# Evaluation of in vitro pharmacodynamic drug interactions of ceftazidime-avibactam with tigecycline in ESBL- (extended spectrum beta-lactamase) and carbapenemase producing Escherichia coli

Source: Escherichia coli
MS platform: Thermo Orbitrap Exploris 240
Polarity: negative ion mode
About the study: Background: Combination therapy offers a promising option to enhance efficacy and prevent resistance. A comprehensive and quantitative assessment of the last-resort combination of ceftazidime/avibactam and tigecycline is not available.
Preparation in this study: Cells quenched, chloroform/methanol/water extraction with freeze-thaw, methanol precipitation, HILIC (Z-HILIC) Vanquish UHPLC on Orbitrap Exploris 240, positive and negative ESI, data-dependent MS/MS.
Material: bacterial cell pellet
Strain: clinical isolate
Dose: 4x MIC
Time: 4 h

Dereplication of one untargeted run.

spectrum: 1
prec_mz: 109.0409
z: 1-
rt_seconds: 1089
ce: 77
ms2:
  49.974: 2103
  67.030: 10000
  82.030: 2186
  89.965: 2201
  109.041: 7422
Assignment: Likely formula C5H6N2O ([M-H]-, ion C5H5N2O-).
Structure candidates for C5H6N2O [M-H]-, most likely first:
  1-Acetylimidazole, CC(=O)n1ccnc1 10%
  C1=CC2OC2C=NN1 (in silico) 7%
  not listed 83%
Fragment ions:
  67.030 = C3H3N2- loss of C2H2O
  82.030 = C4H4NO- loss of HCN
  109.041 = precursor

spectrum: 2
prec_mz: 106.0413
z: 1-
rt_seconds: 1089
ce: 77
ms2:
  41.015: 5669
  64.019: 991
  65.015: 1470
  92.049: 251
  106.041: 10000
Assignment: Likely formula C5H5N3 ([M-H]-, ion C5H4N3-).
Structure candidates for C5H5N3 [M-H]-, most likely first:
  5-ethynyl-1H-imidazol-2-amine, C#Cc1cnc(N)[nH]1 10%
  CC(CC#N)=NC#N (in silico) 4%
  not listed 86%
Fragment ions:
  64.019 = C4H2N- loss of CH2N2
  65.015 = C3HN2- loss of C2H3N
  106.041 = precursor

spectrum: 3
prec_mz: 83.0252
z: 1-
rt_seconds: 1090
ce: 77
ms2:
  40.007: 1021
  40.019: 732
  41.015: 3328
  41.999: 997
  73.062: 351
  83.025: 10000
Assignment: Ion formula C3H3N2O-; adduct and structure open.
Fragment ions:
  40.019 = C2H2N- loss of HNCO
  41.999 = CNO- loss of C2H3N
  83.025 = precursor

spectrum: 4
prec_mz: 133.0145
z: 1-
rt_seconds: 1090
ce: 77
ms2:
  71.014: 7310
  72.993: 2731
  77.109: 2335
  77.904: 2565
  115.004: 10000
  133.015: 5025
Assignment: Ion formula C4H5O5-; adduct and structure open.
Fragment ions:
  71.014 = C3H3O2- loss of CH2O3
  72.993 = C2HO3- loss of C2H4O2
  115.004 = C4H3O4- loss of H2O
  133.015 = precursor

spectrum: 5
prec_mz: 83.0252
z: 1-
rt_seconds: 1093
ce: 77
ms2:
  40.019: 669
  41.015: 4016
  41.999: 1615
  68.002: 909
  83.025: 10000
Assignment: Likely formula C3H4N2O ([M-H]-, ion C3H3N2O-).
Structure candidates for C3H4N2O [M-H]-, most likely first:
  N-cyanoacetamide, CC(=O)NC#N 31%
  not listed 69%
Fragment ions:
  40.019 = C2H2N- loss of HNCO
  41.999 = CNO- loss of C2H3N
  68.002 = C2N2O-•
  83.025 = precursor

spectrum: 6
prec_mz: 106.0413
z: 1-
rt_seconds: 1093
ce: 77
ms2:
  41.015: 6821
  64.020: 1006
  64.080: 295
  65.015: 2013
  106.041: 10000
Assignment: Likely formula C5H5N3 ([M-H]-, ion C5H4N3-).
Structure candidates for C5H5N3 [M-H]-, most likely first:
  5-ethynyl-1H-imidazol-2-amine, C#Cc1cnc(N)[nH]1 10%
  CC(CC#N)=NC#N (in silico) 4%
  not listed 86%
Fragment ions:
  64.020 = C4H2N- loss of CH2N2
  65.015 = C3HN2- loss of C2H3N
  106.041 = precursor

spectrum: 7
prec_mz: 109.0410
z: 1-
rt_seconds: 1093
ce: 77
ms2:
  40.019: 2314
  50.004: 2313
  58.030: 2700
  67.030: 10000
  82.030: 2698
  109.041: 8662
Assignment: Ion formula C5H5N2O-; adduct and structure open.
Fragment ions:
  40.019 = C2H2N- loss of C3H3NO
  50.004 = C3N- loss of C2H5NO
  67.030 = C3H3N2- loss of C2H2O
  82.030 = C4H4NO- loss of HCN
  109.041 = precursor

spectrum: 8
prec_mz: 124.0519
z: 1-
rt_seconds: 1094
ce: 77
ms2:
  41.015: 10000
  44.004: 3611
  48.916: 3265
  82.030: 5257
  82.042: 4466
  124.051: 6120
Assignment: Likely formula C5H7N3O ([M-H]-, ion C5H6N3O-).
Structure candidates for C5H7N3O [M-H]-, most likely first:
  CC1=NC(=N)NC(=O)C1 (in silico) 6%
  6-amino-2-imino-3H-pyridin-4-ol, N=C1CC(O)=CC(N)=N1 4%
  not listed 90%
Fragment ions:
  82.030 = C4H4NO- loss of CH2N2
  82.042 = C3H4N3- loss of C2H2O
  124.051 = precursor

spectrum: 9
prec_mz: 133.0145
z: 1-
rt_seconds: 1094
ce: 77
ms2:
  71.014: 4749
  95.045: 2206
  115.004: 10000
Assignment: Ion formula C4H5O5-; adduct and structure open.
Fragment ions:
  71.014 = C3H3O2- loss of CH2O3
  115.004 = C4H3O4- loss of H2O

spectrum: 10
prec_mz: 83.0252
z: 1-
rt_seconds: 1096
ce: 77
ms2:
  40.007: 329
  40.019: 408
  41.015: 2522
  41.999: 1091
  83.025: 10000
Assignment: Likely formula C3H4N2O ([M-H]-, ion C3H3N2O-).
Structure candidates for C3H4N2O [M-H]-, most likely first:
  N-cyanoacetamide, CC(=O)NC#N 31%
  not listed 69%
Fragment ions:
  40.019 = C2H2N- loss of HNCO
  41.999 = CNO- loss of C2H3N
  83.025 = precursor

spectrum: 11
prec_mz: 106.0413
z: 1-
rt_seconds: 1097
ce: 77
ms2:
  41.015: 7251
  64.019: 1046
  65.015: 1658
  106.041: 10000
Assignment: Likely formula C5H5N3 ([M-H]-, ion C5H4N3-).
Structure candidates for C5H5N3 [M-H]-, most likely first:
  5-ethynyl-1H-imidazol-2-amine, C#Cc1cnc(N)[nH]1 10%
  CC(CC#N)=NC#N (in silico) 4%
  not listed 86%
Fragment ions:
  64.019 = C4H2N- loss of CH2N2
  65.015 = C3HN2- loss of C2H3N
  106.041 = precursor

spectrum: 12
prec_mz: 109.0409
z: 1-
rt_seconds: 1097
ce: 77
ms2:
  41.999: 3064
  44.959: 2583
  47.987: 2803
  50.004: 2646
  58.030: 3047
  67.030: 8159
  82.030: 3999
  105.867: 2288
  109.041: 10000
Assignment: Likely formula C5H6N2O ([M-H]-, ion C5H5N2O-).
Structure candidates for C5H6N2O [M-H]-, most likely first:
  N-[(Z)-2-cyanoethenyl]acetamide, CC(=O)NC=CC#N 29%
  N-(1-cyanoethenyl)acetamide, C=C(C#N)NC(C)=O 12%
  1-Acetylimidazole, CC(=O)n1ccnc1 4%
  not listed 55%
Fragment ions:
  41.999 = CNO- loss of C4H5N
  50.004 = C3N- loss of C2H5NO
  67.030 = C3H3N2- loss of C2H2O
  82.030 = C4H4NO- loss of HCN
  109.041 = precursor

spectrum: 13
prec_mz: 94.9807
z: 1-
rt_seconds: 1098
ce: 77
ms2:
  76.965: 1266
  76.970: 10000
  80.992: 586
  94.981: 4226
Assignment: Ion formula CH3O3S-; adduct and structure open.
Structure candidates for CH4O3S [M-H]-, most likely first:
  Methanesulfonic acid, CS(=O)(=O)O 28%
  C=S(=O)(O)O 4%
  not listed 68%
Fragment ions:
  76.970 = CHO2S- loss of H2O
  94.981 = precursor

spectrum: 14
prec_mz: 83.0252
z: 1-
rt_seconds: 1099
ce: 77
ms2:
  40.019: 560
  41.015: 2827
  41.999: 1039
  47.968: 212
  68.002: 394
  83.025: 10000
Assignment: Likely formula C3H4N2O ([M-H]-, ion C3H3N2O-).
Structure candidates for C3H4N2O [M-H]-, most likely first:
  N-cyanoacetamide, CC(=O)NC#N 31%
  not listed 69%
Fragment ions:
  40.019 = C2H2N- loss of HNCO
  41.999 = CNO- loss of C2H3N
  68.002 = C2N2O-•
  83.025 = precursor

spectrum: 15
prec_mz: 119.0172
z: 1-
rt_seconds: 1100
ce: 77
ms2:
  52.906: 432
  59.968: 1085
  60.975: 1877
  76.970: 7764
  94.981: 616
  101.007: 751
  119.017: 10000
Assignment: Ion formula probably C4H7O2S-.
Fragment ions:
  60.975 = CHOS- loss of C3H6O
  76.970 = CHO2S- loss of C3H6
  101.007 = C4H5OS- loss of H2O
  119.017 = precursor

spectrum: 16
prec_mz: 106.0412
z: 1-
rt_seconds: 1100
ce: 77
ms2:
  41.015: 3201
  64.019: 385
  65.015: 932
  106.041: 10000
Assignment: Likely formula C5H5N3 ([M-H]-, ion C5H4N3-).
Structure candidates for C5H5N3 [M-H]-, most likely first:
  5-ethynyl-1H-imidazol-2-amine, C#Cc1cnc(N)[nH]1 10%
  CC(CC#N)=NC#N (in silico) 4%
  not listed 86%
Fragment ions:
  64.019 = C4H2N- loss of CH2N2
  65.015 = C3HN2- loss of C2H3N
  106.041 = precursor

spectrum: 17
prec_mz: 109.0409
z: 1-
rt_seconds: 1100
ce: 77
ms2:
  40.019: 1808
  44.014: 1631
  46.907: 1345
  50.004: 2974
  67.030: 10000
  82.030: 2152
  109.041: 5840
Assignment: Likely formula C5H6N2O ([M-H]-, ion C5H5N2O-).
Structure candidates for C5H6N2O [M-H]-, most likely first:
  N-[(Z)-2-cyanoethenyl]acetamide, CC(=O)NC=CC#N 30%
  N-(1-cyanoethenyl)acetamide, C=C(C#N)NC(C)=O 12%
  1-Acetylimidazole, CC(=O)n1ccnc1 4%
  not listed 54%
Fragment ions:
  40.019 = C2H2N- loss of C3H3NO
  44.014 = CH2NO- loss of C4H3N
  50.004 = C3N- loss of C2H5NO
  67.030 = C3H3N2- loss of C2H2O
  82.030 = C4H4NO- loss of HCN
  109.041 = precursor

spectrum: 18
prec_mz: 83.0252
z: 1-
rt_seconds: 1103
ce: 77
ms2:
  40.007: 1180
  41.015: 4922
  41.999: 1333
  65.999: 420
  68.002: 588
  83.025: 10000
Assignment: Likely formula C3H4N2O ([M-H]-, ion C3H3N2O-).
Structure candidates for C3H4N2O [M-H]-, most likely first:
  N-cyanoacetamide, CC(=O)NC#N 43%
  not listed 57%
Fragment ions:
  41.999 = CNO- loss of C2H3N
  65.999 = C3NO- loss of NH3
  68.002 = C2N2O-•
  83.025 = precursor
